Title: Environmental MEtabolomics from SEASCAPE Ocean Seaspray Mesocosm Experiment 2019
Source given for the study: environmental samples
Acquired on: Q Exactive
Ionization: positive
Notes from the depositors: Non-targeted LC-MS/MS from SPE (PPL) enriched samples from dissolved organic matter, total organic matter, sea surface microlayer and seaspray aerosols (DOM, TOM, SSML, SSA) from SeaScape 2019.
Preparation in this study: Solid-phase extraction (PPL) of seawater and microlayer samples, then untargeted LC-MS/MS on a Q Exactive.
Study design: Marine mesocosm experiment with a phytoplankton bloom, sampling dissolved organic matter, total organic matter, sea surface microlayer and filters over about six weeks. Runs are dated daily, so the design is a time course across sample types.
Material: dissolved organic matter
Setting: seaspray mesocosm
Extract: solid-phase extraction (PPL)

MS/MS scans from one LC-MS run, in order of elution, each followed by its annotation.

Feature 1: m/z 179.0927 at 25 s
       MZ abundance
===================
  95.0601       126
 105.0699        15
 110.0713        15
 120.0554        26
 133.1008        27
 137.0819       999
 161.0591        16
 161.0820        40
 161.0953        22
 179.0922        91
The ion is C8H11N4O+.
Peaks: 95.0601 C5H7N2+ loss of C3H4N2O; 137.0819 C6H9N4+ loss of C2H2O; 179.0922 C8H11N4O+ precursor

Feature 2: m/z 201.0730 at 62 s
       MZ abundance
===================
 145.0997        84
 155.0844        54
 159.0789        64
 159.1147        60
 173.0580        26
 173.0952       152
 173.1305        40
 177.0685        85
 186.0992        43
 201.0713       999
Unassigned.

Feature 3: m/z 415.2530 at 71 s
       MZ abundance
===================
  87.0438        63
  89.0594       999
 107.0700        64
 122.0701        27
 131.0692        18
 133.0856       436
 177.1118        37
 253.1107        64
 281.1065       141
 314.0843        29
Nonaethylene glycol, OCCOCCOCCOCCOCCOCCOCCOCCOCCO or a close isomer (C18H38O10, [M+H]+). Likely class: Organooxygen compounds.
Peaks: 87.0438 C4H7O2+; 89.0594 C4H9O2+; 107.0700 C4H11O3+; 133.0856 C6H13O3+
Chance of each structure for C18H38O10 [M+H]+: 0.46 Nonaethylene glycol, OCCOCCOCCOCCOCCOCCOCCOCCOCCO; 0.54 none of these

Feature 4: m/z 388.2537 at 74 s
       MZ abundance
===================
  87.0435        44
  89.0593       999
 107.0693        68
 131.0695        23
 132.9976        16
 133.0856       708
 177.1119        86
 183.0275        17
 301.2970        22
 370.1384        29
C16H34O9, seen as [M+NH4]+; assigned to Octaethylene glycol, OCCOCCOCCOCCOCCOCCOCCOCCO. Likely class: Organooxygen compounds.
Peaks: 87.0435 C4H7O2+; 89.0593 C4H9O2+ (piece *CCOCCO); 107.0693 C4H11O3+ (piece *OCCOCCO); 133.0856 C6H13O3+ (piece *CCOCCOCCO); 177.1119 C8H17O4+ (piece *CCOCCOCCOCCO)
Chance of each structure for C16H34O9 [M+NH4]+: 0.91 Octaethylene glycol, OCCOCCOCCOCCOCCOCCOCCOCCO; 0.09 none of these

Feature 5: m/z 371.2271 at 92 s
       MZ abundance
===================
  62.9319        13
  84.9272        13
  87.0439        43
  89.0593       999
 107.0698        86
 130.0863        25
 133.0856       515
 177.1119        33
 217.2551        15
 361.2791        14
Octaethylene glycol, OCCOCCOCCOCCOCCOCCOCCOCCO or a close isomer (C16H34O9, [M+H]+).
Peaks: 87.0439 C4H7O2+; 89.0593 C4H9O2+; 107.0698 C4H11O3+; 133.0856 C6H13O3+
Chance of each structure for C16H34O9 [M+H]+: 0.46 Octaethylene glycol, OCCOCCOCCOCCOCCOCCOCCOCCO; 0.54 none of these

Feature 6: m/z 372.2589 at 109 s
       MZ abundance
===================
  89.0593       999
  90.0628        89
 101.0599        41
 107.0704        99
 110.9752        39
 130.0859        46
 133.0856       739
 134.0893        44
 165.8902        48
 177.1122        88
Likely formula C16H34O8 ([M+NH4]+, ion C16H38NO8+).
Peaks: 89.0593 C4H9O2+; 101.0599 C5H9O2+; 107.0704 C4H11O3+; 133.0856 C6H13O3+; 177.1122 C8H17O4+
Chance of each structure for C16H34O8 [M+NH4]+: 0.30 CCOCCOCCOCCOCCOCCOCCOCCO; 0.70 none of these

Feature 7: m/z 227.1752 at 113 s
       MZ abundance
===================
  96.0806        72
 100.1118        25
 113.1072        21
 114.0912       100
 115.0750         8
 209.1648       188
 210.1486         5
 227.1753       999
The ion is C12H23N2O2+.
Peaks: 96.0806 C6H10N+; 100.1118 C6H14N+; 113.1072 C6H13N2+; 114.0912 C6H12NO+; 115.0750 C6H11O2+; 209.1648 C12H21N2O+ loss of H2O; 227.1753 C12H23N2O2+ precursor

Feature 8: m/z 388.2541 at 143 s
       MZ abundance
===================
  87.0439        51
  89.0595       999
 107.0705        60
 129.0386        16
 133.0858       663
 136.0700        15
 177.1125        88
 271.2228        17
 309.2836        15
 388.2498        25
C16H34O9, seen as [M+NH4]+; assigned to Octaethylene glycol, OCCOCCOCCOCCOCCOCCOCCOCCO.
Peaks: 87.0439 C4H7O2+; 89.0595 C4H9O2+ (piece *CCOCCO); 107.0705 C4H11O3+ (piece *OCCOCCO); 133.0858 C6H13O3+ (piece *CCOCCOCCO); 177.1125 C8H17O4+ (piece *CCOCCOCCOCCO); 388.2498 C16H38NO9+ precursor
Chance of each structure for C16H34O9 [M+NH4]+: 0.91 Octaethylene glycol, OCCOCCOCCOCCOCCOCCOCCOCCO; 0.09 none of these
